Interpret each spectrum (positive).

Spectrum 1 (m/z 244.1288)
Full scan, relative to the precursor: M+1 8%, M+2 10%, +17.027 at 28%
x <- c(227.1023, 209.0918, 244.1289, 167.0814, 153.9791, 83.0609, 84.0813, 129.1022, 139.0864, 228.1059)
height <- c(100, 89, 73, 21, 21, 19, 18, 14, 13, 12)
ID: Ion formula C10H18N3O4+; adduct and structure open. Eluted at 10.4 min. CE 30.
Fragment ions: m/z 83.0609 C4H7N2+; m/z 84.0813 C5H10N+; m/z 129.1022 C6H13N2O+; m/z 139.0864 C7H11N2O+; m/z 167.0814 C8H11N2O2+ (C2H7NO2 lost); m/z 209.0918 C10H13N2O3+ (H2O + NH3 lost); m/z 227.1023 C10H15N2O4+ (NH3 lost); m/z 244.1289 C10H18N3O4+ precursor

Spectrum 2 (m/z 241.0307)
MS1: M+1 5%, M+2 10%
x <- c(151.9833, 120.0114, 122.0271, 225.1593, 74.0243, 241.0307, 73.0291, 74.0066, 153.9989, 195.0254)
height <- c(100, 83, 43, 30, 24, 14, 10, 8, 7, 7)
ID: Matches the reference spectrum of Cystine. Formula C6H12N2O4S2, ion [M+H]+, structure NC(CSSCC(N)C(=O)O)C(=O)O. Isomers are not excluded. Eluted at 10.1 min. CE 30.
Fragment ions: m/z 74.0066 C2H4NS+; m/z 74.0243 C2H4NO2+; m/z 120.0114 C3H6NO2S+; m/z 122.0271 C3H8NO2S+; m/z 151.9833 C3H6NO2S2+ (C3H7NO2 lost); m/z 153.9989 C3H8NO2S2+ (C3H5NO2 lost); m/z 195.0254 C5H11N2O2S2+ (CH2O2 lost); m/z 241.0307 C6H13N2O4S2+ precursor

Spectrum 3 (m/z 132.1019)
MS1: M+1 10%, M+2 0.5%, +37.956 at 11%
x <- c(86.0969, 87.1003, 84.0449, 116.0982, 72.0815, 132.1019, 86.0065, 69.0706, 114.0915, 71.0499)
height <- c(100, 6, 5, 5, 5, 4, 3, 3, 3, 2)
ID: Ion C6H14NO2+, likely [M+H]+ of C6H13NO2; structure open. Likely class: Carboxylic acids and derivatives. Eluted at 10.2 min. CE 30.
Possible structures for C6H13NO2 [M+H]+ (probability): Leucine, CC(C)CC(N)C(=O)O (0.31); Isoleucine, CCC(C)C(N)C(=O)O (0.05); something else (0.64)
Fragment ions: m/z 72.0815 C4H10N+ (C2H4O2 lost); m/z 84.0449 C4H6NO+ (C2H8O lost); m/z 86.0969 C5H12N+ (CH2O2 lost); m/z 132.1019 C6H14NO2+ precursor

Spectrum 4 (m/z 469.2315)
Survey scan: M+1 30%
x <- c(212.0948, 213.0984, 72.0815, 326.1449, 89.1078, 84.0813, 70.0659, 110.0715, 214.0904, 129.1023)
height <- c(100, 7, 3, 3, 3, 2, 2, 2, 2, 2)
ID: Not annotated. Eluted at 10.4 min. CE 30.

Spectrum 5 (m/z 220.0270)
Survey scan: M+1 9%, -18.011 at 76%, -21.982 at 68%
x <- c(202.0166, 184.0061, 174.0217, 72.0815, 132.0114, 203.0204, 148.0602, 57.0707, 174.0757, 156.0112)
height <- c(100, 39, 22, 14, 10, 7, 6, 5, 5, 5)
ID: Ion formula C7H10NO5S+; adduct and structure open. Likely class: Carboxylic acids and derivatives. Eluted at 10.1 min. CE 30.
Possible structures for C7H9NO5S [M+H]+ (probability): O=C(O)CC1SCC(C(=O)O)NC1=O (in silico) (0.09); O=C(O)C=CC(=O)NC(CS)C(=O)O (in silico) (0.04); something else (0.87)
Fragment ions: m/z 57.0707 C4H9+; m/z 72.0815 C4H10N+; m/z 132.0114 C4H6NO2S+ (C3H4O3 lost); m/z 148.0602 C5H10NO4+ (C2OS lost); m/z 156.0112 C6H6NO2S+ (CH2O2 + H2O lost); m/z 174.0217 C6H8NO3S+ (CH2O2 lost); m/z 184.0061 C7H6NO3S+ (2 H2O lost); m/z 202.0166 C7H8NO4S+ (H2O lost)

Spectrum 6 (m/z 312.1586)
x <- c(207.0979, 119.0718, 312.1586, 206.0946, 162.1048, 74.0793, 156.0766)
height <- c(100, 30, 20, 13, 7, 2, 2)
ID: No annotation. Eluted at 10.1 min. CE 30.

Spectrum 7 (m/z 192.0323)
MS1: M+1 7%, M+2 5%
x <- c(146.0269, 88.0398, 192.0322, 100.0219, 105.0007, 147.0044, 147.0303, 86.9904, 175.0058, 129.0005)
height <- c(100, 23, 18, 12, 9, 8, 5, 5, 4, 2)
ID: Level 3: related to the [M+H]+ ion of a known compound, CC(NC(CS)C(=O)O)C(=O)O, with -H2 (-2.0157 Da). Likely C6H9NO4S, observed as [M+H]+. Suggests two fewer hydrogens (one more ring or double bond). The scaffold is a hypothesis. Eluted at 10.3 min. CE 30.
Fragment ions: m/z 86.9904 C3H3OS+; m/z 88.0398 C3H6NO2+; m/z 100.0219 C4H6NS+ (C2H4O4 lost); m/z 105.0007 C3H5O2S+ (C3H5NO2 lost); m/z 129.0005 C5H5O2S+ (CH5NO2 lost); m/z 146.0269 C5H8NO2S+ (CH2O2 lost); m/z 192.0322 C6H10NO4S+ precursor

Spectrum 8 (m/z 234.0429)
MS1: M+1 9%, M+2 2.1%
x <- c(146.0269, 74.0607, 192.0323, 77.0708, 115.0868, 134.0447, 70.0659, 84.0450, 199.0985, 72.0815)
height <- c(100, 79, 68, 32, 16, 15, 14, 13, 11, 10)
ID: Ion C8H12NO5S+, likely [M+H]+ of C8H11NO5S; structure open. Likely class: Carboxylic acids and derivatives. Eluted at 10.2 min. CE 30.
Possible structures for C8H11NO5S [M+H]+ (probability): 3-acetyl-2-methyl-1,3-thiazolidine-2,4-dicarboxylic acid, CC(=O)N1C(C(=O)O)CSC1(C)C(=O)O (0.19); 2-acetamido-3-[(E)-2-carboxyethenyl]sulfanylpropanoic acid, CC(=O)NC(CSC=CC(=O)O)C(=O)O (0.03); something else (0.78)
Fragment ions: m/z 70.0659 C4H8N+; m/z 72.0815 C4H10N+; m/z 74.0607 C3H8NO+; m/z 84.0450 C4H6NO+; m/z 134.0447 C4H8NO4+ (C4H4OS lost); m/z 146.0269 C5H8NO2S+ (C3H4O3 lost); m/z 192.0323 C6H10NO4S+ (C2H2O lost)

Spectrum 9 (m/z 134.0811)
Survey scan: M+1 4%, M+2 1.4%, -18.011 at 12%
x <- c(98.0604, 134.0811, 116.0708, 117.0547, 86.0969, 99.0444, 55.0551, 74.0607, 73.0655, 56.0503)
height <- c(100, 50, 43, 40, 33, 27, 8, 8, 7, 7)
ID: Ion C5H12NO3+, likely [M+H]+ of C5H11NO3; structure open. Likely class: Carboxylic acids and derivatives. Eluted at 10.3 min. CE 30.
Possible structures for C5H11NO3 [M+H]+ (probability): 5-amino-3-hydroxypentanoic acid, NCCC(O)CC(=O)O (0.18); 4-amino-4-hydroxy-3-methylbutanoic acid, CC(CC(=O)O)C(N)O (0.05); something else (0.77)
Fragment ions: m/z 55.0551 C4H7+ (CH5NO3 lost); m/z 56.0503 C3H6N+ (C2H6O3 lost); m/z 73.0655 C4H9O+ (CH3NO2 lost); m/z 74.0607 C3H8NO+ (C2H4O2 lost); m/z 98.0604 C5H8NO+ (2 H2O lost); m/z 99.0444 C5H7O2+ (H2O + NH3 lost); m/z 116.0708 C5H10NO2+ (H2O lost); m/z 117.0547 C5H9O3+ (NH3 lost); m/z 134.0811 C5H12NO3+ precursor

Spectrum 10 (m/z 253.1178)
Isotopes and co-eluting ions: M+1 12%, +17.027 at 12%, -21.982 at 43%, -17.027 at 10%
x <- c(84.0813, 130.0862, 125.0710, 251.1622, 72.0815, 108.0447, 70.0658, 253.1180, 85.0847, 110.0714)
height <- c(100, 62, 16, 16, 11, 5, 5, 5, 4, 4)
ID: Ion formula C12H17N2O4+; adduct and structure open. Likely class: Carboxylic acids and derivatives. Eluted at 10.4 min. CE 30.
Possible structures for C12H16N2O4 [M+H]+ (probability): NC(CCCC[n+]1cccc(C(=O)[O-])c1)C(=O)O (in silico) (0.17); NC(CCCCNC1=CC(=O)C(=O)C=C1)C(=O)O (in silico) (0.04); something else (0.79)
Fragment ions: m/z 70.0658 C4H8N+; m/z 72.0815 C4H10N+; m/z 84.0813 C5H10N+; m/z 108.0447 C6H6NO+; m/z 125.0710 C6H9N2O+; m/z 130.0862 C6H12NO2+; m/z 253.1180 C12H17N2O4+ precursor

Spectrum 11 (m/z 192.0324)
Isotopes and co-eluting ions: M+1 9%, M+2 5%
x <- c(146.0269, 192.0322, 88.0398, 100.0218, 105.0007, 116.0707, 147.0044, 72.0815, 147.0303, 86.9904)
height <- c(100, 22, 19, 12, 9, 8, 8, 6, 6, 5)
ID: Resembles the [M+H]+ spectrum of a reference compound (CC(NC(CS)C(=O)O)C(=O)O, m/z 194.0482); the precursor differs by -H2. Formula C6H9NO4S, [M+H]+. The link is tentative. Eluted at 10.5 min. CE 30.
Fragment ions: m/z 86.9904 C3H3OS+; m/z 88.0398 C3H6NO2+; m/z 100.0218 C4H6NS+ (C2H4O4 lost); m/z 105.0007 C3H5O2S+ (C3H5NO2 lost); m/z 146.0269 C5H8NO2S+ (CH2O2 lost); m/z 192.0322 C6H10NO4S+ precursor

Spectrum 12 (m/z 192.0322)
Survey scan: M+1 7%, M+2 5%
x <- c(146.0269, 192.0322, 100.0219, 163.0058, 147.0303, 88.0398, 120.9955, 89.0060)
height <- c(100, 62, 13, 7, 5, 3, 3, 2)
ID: Ion C6H10NO4S+, likely [M+H]+ of C6H9NO4S; structure open. Likely class: Carboxylic acids and derivatives. Eluted at 10.1 min. CE 30.
Possible structures for C6H9NO4S [M+H]+ (probability): thiomorpholine-2,5-dicarboxylic acid, O=C(O)C1CSC(C(=O)O)CN1 (0.19); 2-methyl-1,3-thiazolidine-2,4-dicarboxylic acid, CC1(C(=O)O)NC(C(=O)O)CS1 (0.19); thiomorpholine-3,5-dicarboxylic acid, O=C(O)C1CSCC(C(=O)O)N1 (0.06); 2-(carboxymethyl)-1,3-thiazolidine-4-carboxylic acid, O=C(O)CC1NC(C(=O)O)CS1 (0.04); something else (0.52)
Fragment ions: m/z 100.0219 C4H6NS+ (C2H4O4 lost); m/z 146.0269 C5H8NO2S+ (CH2O2 lost); m/z 163.0058 C5H7O4S+ (CH3N lost); m/z 192.0322 C6H10NO4S+ precursor

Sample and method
Sample origin: Mus musculus gut microbiota
Mass spectrometer: Thermo Q Exactive Orbitrap
Time: 24 h
Method: HILIC positive mode
Dose: 4 g/L
Treatment: 13C-inulin
Material: culture medium of fecal microbiota
Sample metadata: matrix: Media
Title: Analysis of metabolites in gut microbioal culture media and microbial cells
Repository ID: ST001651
